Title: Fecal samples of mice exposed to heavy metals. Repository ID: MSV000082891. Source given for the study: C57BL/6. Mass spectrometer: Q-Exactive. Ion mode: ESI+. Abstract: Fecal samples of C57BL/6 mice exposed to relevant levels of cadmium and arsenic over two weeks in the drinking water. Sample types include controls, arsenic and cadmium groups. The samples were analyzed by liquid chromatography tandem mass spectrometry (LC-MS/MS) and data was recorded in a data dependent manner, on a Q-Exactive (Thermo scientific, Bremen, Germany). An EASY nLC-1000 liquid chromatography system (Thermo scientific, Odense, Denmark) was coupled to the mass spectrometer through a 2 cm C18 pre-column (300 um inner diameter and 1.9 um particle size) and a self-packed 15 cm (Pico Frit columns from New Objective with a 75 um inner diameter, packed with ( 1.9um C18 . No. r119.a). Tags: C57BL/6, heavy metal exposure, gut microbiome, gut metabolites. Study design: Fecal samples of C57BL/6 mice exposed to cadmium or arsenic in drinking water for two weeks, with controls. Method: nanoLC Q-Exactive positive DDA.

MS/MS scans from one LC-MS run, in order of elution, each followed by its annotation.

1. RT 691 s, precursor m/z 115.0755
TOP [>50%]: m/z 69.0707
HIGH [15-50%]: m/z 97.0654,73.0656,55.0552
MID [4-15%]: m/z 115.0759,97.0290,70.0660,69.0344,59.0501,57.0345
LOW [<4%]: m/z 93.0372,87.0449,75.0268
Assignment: Ion C6H11O2+, likely [M+H]+ of C6H10O2; structure open. Estimated probability 0.99.
Assigned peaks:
  55.0552 C4H7+ (C2H4O2 lost)
  57.0345 C3H5O+ (C3H6O lost)
  59.0501 C3H7O+ (C3H4O lost)
  69.0344 C4H5O+ (C2H6O lost)
  69.0707 C5H9+ (CH2O2 lost)
  73.0656 C4H9O+ (C2H2O lost)
  97.0654 C6H9O+ (H2O lost)
  115.0759 precursor

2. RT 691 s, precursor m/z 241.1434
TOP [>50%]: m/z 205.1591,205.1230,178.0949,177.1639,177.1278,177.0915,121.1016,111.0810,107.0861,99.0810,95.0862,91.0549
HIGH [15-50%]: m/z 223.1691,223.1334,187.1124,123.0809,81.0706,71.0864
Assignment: Ion C13H21O4+, likely [M+H]+ of C13H20O4; structure open. Estimated probability 0.85.
Assigned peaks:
  71.0864 C5H11+ (C8H10O4 lost)
  81.0706 C6H9+ (C7H12O4 lost)
  91.0549 C7H7+ (C6H14O4 lost)
  95.0862 C7H11+ (C6H10O4 lost)
  99.0810 C6H11O+ (C7H10O3 lost)
  107.0861 C8H11+ (C5H10O4 lost)
  111.0810 C7H11O+ (C6H10O3 lost)
  121.1016 C9H13+ (C4H8O4 lost)
  123.0809 C8H11O+ (C5H10O3 lost)
  177.0915 C11H13O2+ (C2H8O2 lost)
  177.1278 C12H17O+ (CH2O2 + H2O lost)
  187.1124 C13H15O+ (3 H2O lost)
  205.1230 C13H17O2+ (2 H2O lost)
  223.1334 C13H19O3+ (H2O lost)

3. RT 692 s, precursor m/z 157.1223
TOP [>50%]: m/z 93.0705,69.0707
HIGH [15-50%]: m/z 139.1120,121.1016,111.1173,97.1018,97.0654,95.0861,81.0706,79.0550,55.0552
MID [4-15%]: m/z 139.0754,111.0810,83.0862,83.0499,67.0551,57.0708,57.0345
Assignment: Composition C9H17O2+; not identified further. Class: Lactones. Estimated probability 1.00.
Assigned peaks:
  55.0552 C4H7+ (C5H10O2 lost)
  57.0345 C3H5O+ (C6H12O lost)
  57.0708 C4H9+ (C5H8O2 lost)
  67.0551 C5H7+ (C4H10O2 lost)
  69.0707 C5H9+ (C4H8O2 lost)
  79.0550 C6H7+ (C3H10O2 lost)
  81.0706 C6H9+ (C3H8O2 lost)
  83.0499 C5H7O+ (C4H10O lost)
  83.0862 C6H11+ (C3H6O2 lost)
  93.0705 C7H9+ (C2H8O2 lost)
  95.0861 C7H11+ (C2H6O2 lost)
  97.0654 C6H9O+ (C3H8O lost)
  97.1018 C7H13+ (C2H4O2 lost)
  111.0810 C7H11O+ (C2H6O lost)
  111.1173 C8H15+ (CH2O2 lost)
  121.1016 C9H13+ (2 H2O lost)
  139.1120 C9H15O+ (H2O lost)

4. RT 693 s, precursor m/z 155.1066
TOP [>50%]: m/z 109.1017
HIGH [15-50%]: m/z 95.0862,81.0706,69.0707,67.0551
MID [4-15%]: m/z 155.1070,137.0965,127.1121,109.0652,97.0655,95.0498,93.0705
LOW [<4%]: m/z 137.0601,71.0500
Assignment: Composition C9H15O2+; not identified further. Estimated probability 1.00.
Assigned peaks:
  67.0551 C5H7+ (C4H8O2 lost)
  69.0707 C5H9+ (C4H6O2 lost)
  81.0706 C6H9+ (C3H6O2 lost)
  93.0705 C7H9+ (C2H6O2 lost)
  95.0498 C6H7O+ (C3H8O lost)
  95.0862 C7H11+ (C2H4O2 lost)
  97.0655 C6H9O+ (C3H6O lost)
  109.0652 C7H9O+ (C2H6O lost)
  109.1017 C8H13+ (CH2O2 lost)
  127.1121 C8H15O+ (CO lost)
  137.0965 C9H13O+ (H2O lost)
  155.1070 precursor

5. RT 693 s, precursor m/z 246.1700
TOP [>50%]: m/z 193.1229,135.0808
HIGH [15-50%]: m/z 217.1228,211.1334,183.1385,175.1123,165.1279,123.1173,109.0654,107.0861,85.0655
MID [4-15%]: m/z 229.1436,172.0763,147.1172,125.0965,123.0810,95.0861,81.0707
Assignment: Composition C12H24NO4+; not identified further. Estimated probability 1.00.
Assigned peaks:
  81.0707 C6H9+ (C6H15NO4 lost)
  85.0655 C5H9O+ (C7H15NO3 lost)
  95.0861 C7H11+ (C5H13NO4 lost)
  107.0861 C8H11+ (C4H13NO4 lost)
  109.0654 C7H9O+ (C5H15NO3 lost)
  123.0810 C8H11O+ (C4H13NO3 lost)
  123.1173 C9H15+ (C3H9NO4 lost)
  125.0965 C8H13O+ (C4H11NO3 lost)
  135.0808 C9H11O+ (C3H13NO3 lost)
  147.1172 C11H15+ (CH9NO4 lost)
  165.1279 C11H17O+ (CH7NO3 lost)
  175.1123 C12H15O+ (H9NO3 lost)
  183.1385 C11H19O2+ (CH5NO2 lost)
  193.1229 C12H17O2+ (2 H2O + NH3 lost)
  211.1334 C12H19O3+ (H2O + NH3 lost)
  229.1436 C12H21O4+ (NH3 lost)

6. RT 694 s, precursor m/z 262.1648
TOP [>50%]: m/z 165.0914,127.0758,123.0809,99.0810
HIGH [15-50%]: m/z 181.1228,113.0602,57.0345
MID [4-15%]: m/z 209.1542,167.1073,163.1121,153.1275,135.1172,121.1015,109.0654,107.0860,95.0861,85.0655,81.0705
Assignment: Ion C12H24NO5+, likely [M+NH4]+ of C12H20O5; structure open. Estimated probability 0.91.
Assigned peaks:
  57.0345 C3H5O+
  81.0705 C6H9+ (C6H15NO5 lost)
  85.0655 C5H9O+ (C7H15NO4 lost)
  95.0861 C7H11+ (C5H13NO5 lost)
  99.0810 C6H11O+ (C6H13NO4 lost)
  107.0860 C8H11+ (C4H13NO5 lost)
  109.0654 C7H9O+ (C5H15NO4 lost)
  113.0602 C6H9O2+ (C6H15NO3 lost)
  121.1015 C9H13+ (C3H11NO5 lost)
  123.0809 C8H11O+ (C4H13NO4 lost)
  127.0758 C7H11O2+ (C5H13NO3 lost)
  135.1172 C10H15+ (C2H9NO5 lost)
  153.1275 C10H17O+ (C2H7NO4 lost)
  163.1121 C11H15O+ (CH9NO4 lost)
  165.0914 C10H13O2+ (C2H11NO3 lost)
  167.1073 C10H15O2+ (C2H9NO3 lost)
  181.1228 C11H17O2+ (CH7NO3 lost)

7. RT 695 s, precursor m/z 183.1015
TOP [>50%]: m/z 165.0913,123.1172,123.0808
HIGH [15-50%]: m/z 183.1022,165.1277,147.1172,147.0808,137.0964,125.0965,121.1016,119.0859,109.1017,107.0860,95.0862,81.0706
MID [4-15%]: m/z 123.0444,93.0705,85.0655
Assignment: Composition C10H15O3+; not identified further. Estimated probability 1.00.
Assigned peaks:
  81.0706 C6H9+ (C4H6O3 lost)
  85.0655 C5H9O+ (C5H6O2 lost)
  93.0705 C7H9+ (C3H6O3 lost)
  95.0862 C7H11+ (C3H4O3 lost)
  107.0860 C8H11+ (C2H4O3 lost)
  109.1017 C8H13+ (C2H2O3 lost)
  119.0859 C9H11+ (CH2O2 + H2O lost)
  121.1016 C9H13+ (CH2O3 lost)
  123.0444 C7H7O2+ (C3H8O lost)
  123.0808 C8H11O+ (C2H4O2 lost)
  125.0965 C8H13O+ (C2H2O2 lost)
  137.0964 C9H13O+ (CH2O2 lost)
  147.0808 C10H11O+ (2 H2O lost)
  165.0913 C10H13O2+ (H2O lost)
  183.1022 precursor

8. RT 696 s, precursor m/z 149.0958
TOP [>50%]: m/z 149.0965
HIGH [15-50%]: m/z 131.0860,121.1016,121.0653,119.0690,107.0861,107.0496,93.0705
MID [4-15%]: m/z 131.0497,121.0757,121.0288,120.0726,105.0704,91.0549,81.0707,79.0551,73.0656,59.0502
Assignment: Composition C10H13O+; not identified further. Estimated probability 1.00.
Assigned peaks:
  59.0502 C3H7O+ (C7H6 lost)
  73.0656 C4H9O+ (C6H4 lost)
  79.0551 C6H7+ (C4H6O lost)
  81.0707 C6H9+ (C4H4O lost)
  91.0549 C7H7+ (C3H6O lost)
  93.0705 C7H9+ (C3H4O lost)
  105.0704 C8H9+ (C2H4O lost)
  107.0496 C7H7O+ (C3H6 lost)
  107.0861 C8H11+ (C2H2O lost)
  121.0653 C8H9O+ (C2H4 lost)
  121.1016 C9H13+ (CO lost)
  131.0860 C10H11+ (H2O lost)
  149.0965 precursor

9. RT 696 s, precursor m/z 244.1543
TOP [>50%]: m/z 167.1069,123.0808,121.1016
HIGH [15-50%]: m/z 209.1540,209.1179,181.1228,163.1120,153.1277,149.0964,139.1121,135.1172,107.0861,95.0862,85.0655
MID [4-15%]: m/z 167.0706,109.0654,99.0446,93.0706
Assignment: Composition C12H22NO4+; not identified further. Estimated probability 1.00.
Assigned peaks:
  85.0655 C5H9O+ (C7H13NO3 lost)
  93.0706 C7H9+ (C5H13NO4 lost)
  95.0862 C7H11+ (C5H11NO4 lost)
  99.0446 C5H7O2+ (C7H15NO2 lost)
  107.0861 C8H11+ (C4H11NO4 lost)
  109.0654 C7H9O+ (C5H13NO3 lost)
  121.1016 C9H13+ (C3H9NO4 lost)
  123.0808 C8H11O+ (C4H11NO3 lost)
  135.1172 C10H15+ (C2H7NO4 lost)
  139.1121 C9H15O+ (C3H7NO3 lost)
  149.0964 C10H13O+ (C2H9NO3 lost)
  153.1277 C10H17O+ (C2H5NO3 lost)
  163.1120 C11H15O+ (CH7NO3 lost)
  167.0706 C9H11O3+ (C3H11NO lost)
  167.1069 C10H15O2+ (C2H7NO2 lost)
  181.1228 C11H17O2+ (CH5NO2 lost)
  209.1179 C12H17O3+ (H2O + NH3 lost)

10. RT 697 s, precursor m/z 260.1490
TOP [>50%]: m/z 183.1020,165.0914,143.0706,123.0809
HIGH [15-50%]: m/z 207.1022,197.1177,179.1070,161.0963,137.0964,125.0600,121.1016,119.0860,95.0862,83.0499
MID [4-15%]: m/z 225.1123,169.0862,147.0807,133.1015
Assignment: Composition C12H22NO5+; not identified further. Estimated probability 1.00.
Assigned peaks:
  83.0499 C5H7O+ (C7H15NO4 lost)
  95.0862 C7H11+ (C5H11NO5 lost)
  119.0860 C9H11+ (C3H11NO5 lost)
  121.1016 C9H13+ (C3H9NO5 lost)
  123.0809 C8H11O+ (C4H11NO4 lost)
  125.0600 C7H9O2+ (C5H13NO3 lost)
  133.1015 C10H13+ (C2H9NO5 lost)
  137.0964 C9H13O+ (C3H9NO4 lost)
  143.0706 C7H11O3+ (C5H11NO2 lost)
  147.0807 C10H11O+ (C2H11NO4 lost)
  161.0963 C11H13O+ (CH9NO4 lost)
  165.0914 C10H13O2+ (C2H9NO3 lost)
  169.0862 C9H13O3+ (C3H9NO2 lost)
  179.1070 C11H15O2+ (CH7NO3 lost)
  183.1020 C10H15O3+ (C2H7NO2 lost)
  197.1177 C11H17O3+ (CH5NO2 lost)
  207.1022 C12H15O3+ (2 H2O + NH3 lost)
  225.1123 C12H17O4+ (H2O + NH3 lost)

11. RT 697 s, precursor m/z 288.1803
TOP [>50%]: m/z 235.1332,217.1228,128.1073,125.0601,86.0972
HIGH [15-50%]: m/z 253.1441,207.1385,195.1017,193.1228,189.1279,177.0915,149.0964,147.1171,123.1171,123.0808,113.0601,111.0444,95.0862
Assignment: Composition C14H26NO5+; not identified further. Estimated probability 1.00.
Assigned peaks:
  95.0862 C7H11+ (C7H15NO5 lost)
  111.0444 C6H7O2+ (C8H19NO3 lost)
  113.0601 C6H9O2+ (C8H17NO3 lost)
  123.0808 C8H11O+ (C6H15NO4 lost)
  123.1171 C9H15+ (C5H11NO5 lost)
  125.0601 C7H9O2+ (C7H17NO3 lost)
  147.1171 C11H15+ (C3H11NO5 lost)
  149.0964 C10H13O+ (C4H13NO4 lost)
  177.0915 C11H13O2+ (C3H13NO3 lost)
  189.1279 C13H17O+ (CH9NO4 lost)
  193.1228 C12H17O2+ (C2H9NO3 lost)
  195.1017 C11H15O3+ (C3H11NO2 lost)
  207.1385 C13H19O2+ (CH7NO3 lost)
  217.1228 C14H17O2+ (H9NO3 lost)
  235.1332 C14H19O3+ (2 H2O + NH3 lost)
  253.1441 C14H21O4+ (H2O + NH3 lost)

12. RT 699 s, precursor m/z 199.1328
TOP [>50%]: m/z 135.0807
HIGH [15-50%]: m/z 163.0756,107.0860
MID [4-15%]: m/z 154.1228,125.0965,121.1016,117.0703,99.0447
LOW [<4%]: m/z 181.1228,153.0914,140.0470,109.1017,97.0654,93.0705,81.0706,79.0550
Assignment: Composition C11H19O3+; not identified further. Estimated probability 0.95.
Assigned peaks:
  99.0447 C5H7O2+ (C6H12O lost)
  107.0860 C8H11+ (C3H8O3 lost)
  117.0703 C9H9+ (C2H10O3 lost)
  121.1016 C9H13+ (C2H6O3 lost)
  125.0965 C8H13O+ (C3H6O2 lost)
  135.0807 C9H11O+ (C2H8O2 lost)

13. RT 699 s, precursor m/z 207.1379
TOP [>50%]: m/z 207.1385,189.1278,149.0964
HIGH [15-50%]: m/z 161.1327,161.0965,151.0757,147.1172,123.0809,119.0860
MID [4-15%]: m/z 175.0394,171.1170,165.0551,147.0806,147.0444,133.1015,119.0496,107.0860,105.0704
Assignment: Composition C13H19O2+; not identified further. Estimated probability 1.00. Co-elutes with 11, which gives this ion as a fragment: possibly formed in the source.
Assigned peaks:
  105.0704 C8H9+ (C5H10O2 lost)
  107.0860 C8H11+ (C5H8O2 lost)
  119.0496 C8H7O+ (C5H12O lost)
  119.0860 C9H11+ (C4H8O2 lost)
  123.0809 C8H11O+ (C5H8O lost)
  133.1015 C10H13+ (C3H6O2 lost)
  147.0806 C10H11O+ (C3H8O lost)
  147.1172 C11H15+ (C2H4O2 lost)
  149.0964 C10H13O+ (C3H6O lost)
  151.0757 C9H11O2+ (C4H8 lost)
  161.0965 C11H13O+ (C2H6O lost)
  161.1327 C12H17+ (CH2O2 lost)
  171.1170 C13H15+ (2 H2O lost)
  189.1278 C13H17O+ (H2O lost)
  207.1385 precursor

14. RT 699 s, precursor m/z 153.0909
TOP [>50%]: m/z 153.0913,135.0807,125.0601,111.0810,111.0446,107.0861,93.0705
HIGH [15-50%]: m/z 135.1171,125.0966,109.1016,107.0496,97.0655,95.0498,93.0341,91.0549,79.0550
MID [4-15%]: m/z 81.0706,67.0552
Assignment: Composition C9H13O2+; not identified further. Estimated probability 1.00.
Assigned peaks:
  67.0552 C5H7+ (C4H6O2 lost)
  79.0550 C6H7+ (C3H6O2 lost)
  81.0706 C6H9+ (C3H4O2 lost)
  91.0549 C7H7+ (C2H6O2 lost)
  93.0341 C6H5O+ (C3H8O lost)
  93.0705 C7H9+ (C2H4O2 lost)
  95.0498 C6H7O+ (C3H6O lost)
  97.0655 C6H9O+ (C3H4O lost)
  107.0496 C7H7O+ (C2H6O lost)
  107.0861 C8H11+ (CH2O2 lost)
  109.1016 C8H13+ (CO2 lost)
  111.0446 C6H7O2+ (C3H6 lost)
  111.0810 C7H11O+ (C2H2O lost)
  125.0601 C7H9O2+ (C2H4 lost)
  125.0966 C8H13O+ (CO lost)
  135.0807 C9H11O+ (H2O lost)
  153.0913 precursor

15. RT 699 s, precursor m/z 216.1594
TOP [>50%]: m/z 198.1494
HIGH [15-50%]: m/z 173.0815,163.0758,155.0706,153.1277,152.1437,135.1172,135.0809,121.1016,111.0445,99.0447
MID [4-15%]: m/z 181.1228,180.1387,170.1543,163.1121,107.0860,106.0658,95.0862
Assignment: Ion C11H22NO3+, likely [M+H]+ of C11H21NO3; structure open. Estimated probability 0.76.
Assigned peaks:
  95.0862 C7H11+ (C4H11NO3 lost)
  99.0447 C5H7O2+ (C6H15NO lost)
  106.0658 C7H8N+ (C4H14O3 lost)
  107.0860 C8H11+ (C3H11NO3 lost)
  111.0445 C6H7O2+ (C5H15NO lost)
  121.1016 C9H13+ (C2H9NO3 lost)
  135.0809 C9H11O+ (C2H11NO2 lost)
  135.1172 C10H15+ (CH7NO3 lost)
  152.1437 C10H18N+ (CH2O2 + H2O lost)
  153.1277 C10H17O+ (CH5NO2 lost)
  163.1121 C11H15O+ (2 H2O + NH3 lost)
  170.1543 C10H20NO+ (CH2O2 lost)
  180.1387 C11H18NO+ (2 H2O lost)
  181.1228 C11H17O2+ (H2O + NH3 lost)
  198.1494 C11H20NO2+ (H2O lost)

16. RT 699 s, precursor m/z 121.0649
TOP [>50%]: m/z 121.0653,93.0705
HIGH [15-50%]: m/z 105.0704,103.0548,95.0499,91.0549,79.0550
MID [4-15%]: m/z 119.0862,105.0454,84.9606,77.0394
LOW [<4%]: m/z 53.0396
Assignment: Composition C8H9O+; not identified further. Class: Benzene and substituted derivatives. Estimated probability 1.00.
Assigned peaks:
  77.0394 C6H5+ (C2H4O lost)
  79.0550 C6H7+ (C2H2O lost)
  91.0549 C7H7+ (CH2O lost)
  93.0705 C7H9+ (CO lost)
  95.0499 C6H7O+ (C2H2 lost)
  103.0548 C8H7+ (H2O lost)
  121.0653 precursor

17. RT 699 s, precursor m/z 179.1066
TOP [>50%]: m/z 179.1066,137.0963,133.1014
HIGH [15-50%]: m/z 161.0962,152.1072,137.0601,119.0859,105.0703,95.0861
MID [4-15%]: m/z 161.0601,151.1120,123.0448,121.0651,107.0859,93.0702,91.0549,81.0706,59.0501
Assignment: Composition C11H15O2+; not identified further. Estimated probability 1.00.
Assigned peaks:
  59.0501 C3H7O+ (C8H8O lost)
  81.0706 C6H9+ (C5H6O2 lost)
  91.0549 C7H7+ (C4H8O2 lost)
  93.0702 C7H9+ (C4H6O2 lost)
  95.0861 C7H11+ (C4H4O2 lost)
  105.0703 C8H9+ (C3H6O2 lost)
  107.0859 C8H11+ (C3H4O2 lost)
  119.0859 C9H11+ (C2H4O2 lost)
  121.0651 C8H9O+ (C3H6O lost)
  123.0448 C7H7O2+ (C4H8 lost)
  133.1014 C10H13+ (CH2O2 lost)
  137.0601 C8H9O2+ (C3H6 lost)
  137.0963 C9H13O+ (C2H2O lost)
  151.1120 C10H15O+ (CO lost)
  161.0962 C11H13O+ (H2O lost)
  179.1066 precursor

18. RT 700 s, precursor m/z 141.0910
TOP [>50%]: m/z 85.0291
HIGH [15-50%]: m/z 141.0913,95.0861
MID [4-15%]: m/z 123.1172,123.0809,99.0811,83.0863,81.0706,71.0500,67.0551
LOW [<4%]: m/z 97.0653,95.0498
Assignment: Composition C8H13O2+; not identified further. Estimated probability 1.00.
Assigned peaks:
  67.0551 C5H7+ (C3H6O2 lost)
  71.0500 C4H7O+ (C4H6O lost)
  81.0706 C6H9+ (C2H4O2 lost)
  83.0863 C6H11+ (C2H2O2 lost)
  85.0291 C4H5O2+ (C4H8 lost)
  95.0861 C7H11+ (CH2O2 lost)
  99.0811 C6H11O+ (C2H2O lost)
  123.0809 C8H11O+ (H2O lost)
  141.0913 precursor

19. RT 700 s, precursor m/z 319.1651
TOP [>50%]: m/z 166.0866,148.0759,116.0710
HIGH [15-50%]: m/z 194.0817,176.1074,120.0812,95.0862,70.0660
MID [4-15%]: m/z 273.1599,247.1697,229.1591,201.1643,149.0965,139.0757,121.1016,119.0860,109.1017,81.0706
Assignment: Ion C17H23N2O4+, likely [M+H]+ of C17H22N2O4; structure open. Class: Carboxylic acids and derivatives. Estimated probability 0.81.
Assigned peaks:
  70.0660 C4H8N+
  81.0706 C6H9+
  95.0862 C7H11+
  109.1017 C8H13+
  116.0710 C5H10NO2+
  119.0860 C9H11+
  120.0812 C8H10N+ (C9H13NO4 lost)
  121.1016 C9H13+ (C8H10N2O4 lost)
  139.0757 C8H11O2+ (C9H12N2O2 lost)
  148.0759 C9H10NO+ (C8H13NO3 lost)
  149.0965 C10H13O+ (C7H10N2O3 lost)
  166.0866 C9H12NO2+ (C8H11NO2 lost)
  176.1074 C11H14NO+ (C6H9NO3 lost)
  194.0817 C10H12NO3+ (C7H11NO lost)
  201.1643 C15H21+ (C2H2N2O4 lost)
  229.1591 C16H21O+ (CH2N2O3 lost)
  247.1697 C16H23O2+ (CN2O2 lost)
  273.1599 C16H21N2O2+ (CH2O2 lost)

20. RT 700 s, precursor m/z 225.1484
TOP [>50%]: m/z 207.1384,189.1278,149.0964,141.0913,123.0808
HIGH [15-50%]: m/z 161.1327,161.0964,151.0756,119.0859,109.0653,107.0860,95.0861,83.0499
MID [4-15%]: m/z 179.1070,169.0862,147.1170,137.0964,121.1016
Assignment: Composition C13H21O3+; not identified further. Estimated probability 1.00.
Assigned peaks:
  83.0499 C5H7O+ (C8H14O2 lost)
  95.0861 C7H11+ (C6H10O3 lost)
  107.0860 C8H11+ (C5H10O3 lost)
  109.0653 C7H9O+ (C6H12O2 lost)
  119.0859 C9H11+ (C4H10O3 lost)
  121.1016 C9H13+ (C4H8O3 lost)
  123.0808 C8H11O+ (C5H10O2 lost)
  137.0964 C9H13O+ (C4H8O2 lost)
  141.0913 C8H13O2+ (C5H8O lost)
  147.1170 C11H15+ (C2H6O3 lost)
  149.0964 C10H13O+ (C3H8O2 lost)
  151.0756 C9H11O2+ (C4H10O lost)
  161.0964 C11H13O+ (C2H8O2 lost)
  161.1327 C12H17+ (CH2O2 + H2O lost)
  169.0862 C9H13O3+ (C4H8 lost)
  179.1070 C11H15O2+ (C2H6O lost)
  189.1278 C13H17O+ (2 H2O lost)
  207.1384 C13H19O2+ (H2O lost)

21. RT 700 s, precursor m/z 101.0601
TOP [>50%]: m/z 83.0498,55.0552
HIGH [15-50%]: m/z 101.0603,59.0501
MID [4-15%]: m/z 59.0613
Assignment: Composition C5H9O2+; not identified further. Class: Lactones. Estimated probability 1.00.
Assigned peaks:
  55.0552 C4H7+ (CH2O2 lost)
  59.0501 C3H7O+ (C2H2O lost)
  83.0498 C5H7O+ (H2O lost)
  101.0603 precursor

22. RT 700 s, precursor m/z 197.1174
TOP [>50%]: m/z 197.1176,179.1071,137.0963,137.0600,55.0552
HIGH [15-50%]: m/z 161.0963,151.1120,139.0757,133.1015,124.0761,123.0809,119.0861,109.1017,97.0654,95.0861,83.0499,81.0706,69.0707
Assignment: Composition C11H17O3+; not identified further. Estimated probability 1.00.
Assigned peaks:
  55.0552 C4H7+ (C7H10O3 lost)
  69.0707 C5H9+ (C6H8O3 lost)
  81.0706 C6H9+ (C5H8O3 lost)
  83.0499 C5H7O+ (C6H10O2 lost)
  95.0861 C7H11+ (C4H6O3 lost)
  97.0654 C6H9O+ (C5H8O2 lost)
  109.1017 C8H13+ (C3H4O3 lost)
  119.0861 C9H11+ (C2H6O3 lost)
  123.0809 C8H11O+ (C3H6O2 lost)
  133.1015 C10H13+ (CH2O2 + H2O lost)
  137.0600 C8H9O2+ (C3H8O lost)
  137.0963 C9H13O+ (C2H4O2 lost)
  139.0757 C8H11O2+ (C3H6O lost)
  151.1120 C10H15O+ (CH2O2 lost)
  161.0963 C11H13O+ (2 H2O lost)
  179.1071 C11H15O2+ (H2O lost)
  197.1176 precursor

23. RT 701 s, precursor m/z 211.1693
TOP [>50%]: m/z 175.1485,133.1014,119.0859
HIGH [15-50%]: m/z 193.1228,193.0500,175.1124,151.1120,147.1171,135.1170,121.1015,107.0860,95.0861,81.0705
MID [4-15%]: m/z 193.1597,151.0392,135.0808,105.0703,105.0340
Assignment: Ion C13H23O2+, likely [M+H]+ of C13H22O2; structure open. Estimated probability 0.93.
Assigned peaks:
  81.0705 C6H9+ (C7H14O2 lost)
  95.0861 C7H11+ (C6H12O2 lost)
  105.0703 C8H9+ (C5H14O2 lost)
  107.0860 C8H11+ (C5H12O2 lost)
  121.1015 C9H13+ (C4H10O2 lost)
  133.1014 C10H13+ (C3H10O2 lost)
  135.1170 C10H15+ (C3H8O2 lost)
  147.1171 C11H15+ (C2H8O2 lost)
  151.1120 C10H15O+ (C3H8O lost)
  175.1485 C13H19+ (2 H2O lost)
  193.1597 C13H21O+ (H2O lost)

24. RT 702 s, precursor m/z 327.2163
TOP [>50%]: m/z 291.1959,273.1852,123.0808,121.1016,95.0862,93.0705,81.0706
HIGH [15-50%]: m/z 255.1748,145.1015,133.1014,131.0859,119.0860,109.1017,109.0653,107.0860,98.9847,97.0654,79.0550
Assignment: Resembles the [M+H-H2O]+ spectrum of FA 18:2;O3 (m/z 311.2217); the precursor differs by +O. Ion formula C18H31O5+. The link is tentative.
Assigned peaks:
  79.0550 C6H7+
  81.0706 C6H9+
  93.0705 C7H9+
  95.0862 C7H11+
  97.0654 C6H9O+
  107.0860 C8H11+
  109.0653 C7H9O+
  109.1017 C8H13+
  119.0860 C9H11+
  121.1016 C9H13+
  123.0808 C8H11O+
  131.0859 C10H11+ (C8H20O5 lost)
  133.1014 C10H13+ (C8H18O5 lost)
  145.1015 C11H13+ (C7H18O5 lost)
  255.1748 C18H23O+ (H8O4 lost)
  273.1852 C18H25O2+ (3 H2O lost)
  291.1959 C18H27O3+ (2 H2O lost)

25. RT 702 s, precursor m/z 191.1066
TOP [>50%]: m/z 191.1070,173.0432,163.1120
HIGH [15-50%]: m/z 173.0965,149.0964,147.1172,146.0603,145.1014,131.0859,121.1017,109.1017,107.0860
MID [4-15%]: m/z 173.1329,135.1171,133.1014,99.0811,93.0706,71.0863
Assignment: Composition C12H15O2+; not identified further. Estimated probability 0.99.
Assigned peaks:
  71.0863 C5H11+ (C7H4O2 lost)
  93.0706 C7H9+ (C5H6O2 lost)
  99.0811 C6H11O+ (C6H4O lost)
  107.0860 C8H11+ (C4H4O2 lost)
  109.1017 C8H13+ (C4H2O2 lost)
  121.1017 C9H13+ (C3H2O2 lost)
  131.0859 C10H11+ (C2H4O2 lost)
  133.1014 C10H13+ (C2H2O2 lost)
  135.1171 C10H15+ (C2O2 lost)
  145.1014 C11H13+ (CH2O2 lost)
  147.1172 C11H15+ (CO2 lost)
  149.0964 C10H13O+ (C2H2O lost)
  163.1120 C11H15O+ (CO lost)
  173.0965 C12H13O+ (H2O lost)
  191.1070 precursor

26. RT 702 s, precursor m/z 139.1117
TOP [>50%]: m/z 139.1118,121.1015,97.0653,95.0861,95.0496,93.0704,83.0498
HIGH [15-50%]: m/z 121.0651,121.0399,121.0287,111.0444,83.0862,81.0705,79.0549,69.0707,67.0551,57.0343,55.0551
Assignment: Composition C9H15O+; not identified further. Estimated probability 1.00.
Assigned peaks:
  55.0551 C4H7+ (C5H8O lost)
  57.0343 C3H5O+ (C6H10 lost)
  67.0551 C5H7+ (C4H8O lost)
  69.0707 C5H9+ (C4H6O lost)
  79.0549 C6H7+ (C3H8O lost)
  81.0705 C6H9+ (C3H6O lost)
  83.0498 C5H7O+ (C4H8 lost)
  83.0862 C6H11+ (C3H4O lost)
  93.0704 C7H9+ (C2H6O lost)
  95.0496 C6H7O+ (C3H8 lost)
  95.0861 C7H11+ (C2H4O lost)
  97.0653 C6H9O+ (C3H6 lost)
  121.1015 C9H13+ (H2O lost)
  139.1118 precursor

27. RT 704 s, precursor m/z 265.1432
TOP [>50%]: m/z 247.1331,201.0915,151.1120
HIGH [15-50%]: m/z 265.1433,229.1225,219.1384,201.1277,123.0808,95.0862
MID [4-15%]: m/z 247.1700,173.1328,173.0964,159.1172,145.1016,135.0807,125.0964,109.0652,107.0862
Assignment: Composition C15H21O4+; not identified further. Estimated probability 1.00.
Assigned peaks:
  95.0862 C7H11+ (C8H10O4 lost)
  107.0862 C8H11+ (C7H10O4 lost)
  109.0652 C7H9O+ (C8H12O3 lost)
  123.0808 C8H11O+ (C7H10O3 lost)
  125.0964 C8H13O+ (C7H8O3 lost)
  135.0807 C9H11O+ (C6H10O3 lost)
  145.1016 C11H13+ (C4H8O4 lost)
  151.1120 C10H15O+ (C5H6O3 lost)
  159.1172 C12H15+ (C3H6O4 lost)
  173.0964 C12H13O+ (C3H8O3 lost)
  173.1328 C13H17+ (C2H4O4 lost)
  201.0915 C13H13O2+ (C2H8O2 lost)
  201.1277 C14H17O+ (CH2O2 + H2O lost)
  219.1384 C14H19O2+ (CH2O2 lost)
  229.1225 C15H17O2+ (2 H2O lost)
  247.1331 C15H19O3+ (H2O lost)
  265.1433 precursor

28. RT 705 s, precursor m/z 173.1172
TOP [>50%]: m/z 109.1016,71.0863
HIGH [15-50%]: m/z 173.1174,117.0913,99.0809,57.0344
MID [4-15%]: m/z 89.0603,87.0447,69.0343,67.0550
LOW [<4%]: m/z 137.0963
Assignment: Composition C9H17O3+; not identified further. Another ion of the same compound would help confirm this. Estimated probability 0.94.
Assigned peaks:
  57.0344 C3H5O+ (C6H12O2 lost)
  67.0550 C5H7+ (C4H10O3 lost)
  69.0343 C4H5O+ (C5H12O2 lost)
  71.0863 C5H11+ (C4H6O3 lost)
  87.0447 C4H7O2+ (C5H10O lost)
  89.0603 C4H9O2+ (C5H8O lost)
  99.0809 C6H11O+ (C3H6O2 lost)
  109.1016 C8H13+ (CH2O2 + H2O lost)
  117.0913 C6H13O2+ (C3H4O lost)
  173.1174 precursor

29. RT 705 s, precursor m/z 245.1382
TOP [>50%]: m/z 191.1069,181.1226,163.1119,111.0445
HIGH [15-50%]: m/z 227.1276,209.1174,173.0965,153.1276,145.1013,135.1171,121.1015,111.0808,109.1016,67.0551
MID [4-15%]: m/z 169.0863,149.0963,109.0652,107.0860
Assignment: Ion C12H21O5+, likely [M+H]+ of C12H20O5; structure open. Estimated probability 0.95.
Assigned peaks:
  67.0551 C5H7+ (C7H14O5 lost)
  107.0860 C8H11+ (C4H10O5 lost)
  109.0652 C7H9O+ (C5H12O4 lost)
  109.1016 C8H13+ (C4H8O5 lost)
  111.0445 C6H7O2+ (C6H14O3 lost)
  111.0808 C7H11O+ (C5H10O4 lost)
  121.1015 C9H13+ (C3H8O5 lost)
  135.1171 C10H15+ (C2H6O5 lost)
  145.1013 C11H13+ (CH8O5 lost)
  149.0963 C10H13O+ (C2H8O4 lost)
  153.1276 C10H17O+ (C2H4O4 lost)
  163.1119 C11H15O+ (CH6O4 lost)
  169.0863 C9H13O3+ (C3H8O2 lost)
  173.0965 C12H13O+ (H8O4 lost)
  181.1226 C11H17O2+ (CH2O2 + H2O lost)
  191.1069 C12H15O2+ (3 H2O lost)
  209.1174 C12H17O3+ (2 H2O lost)
  227.1276 C12H19O4+ (H2O lost)
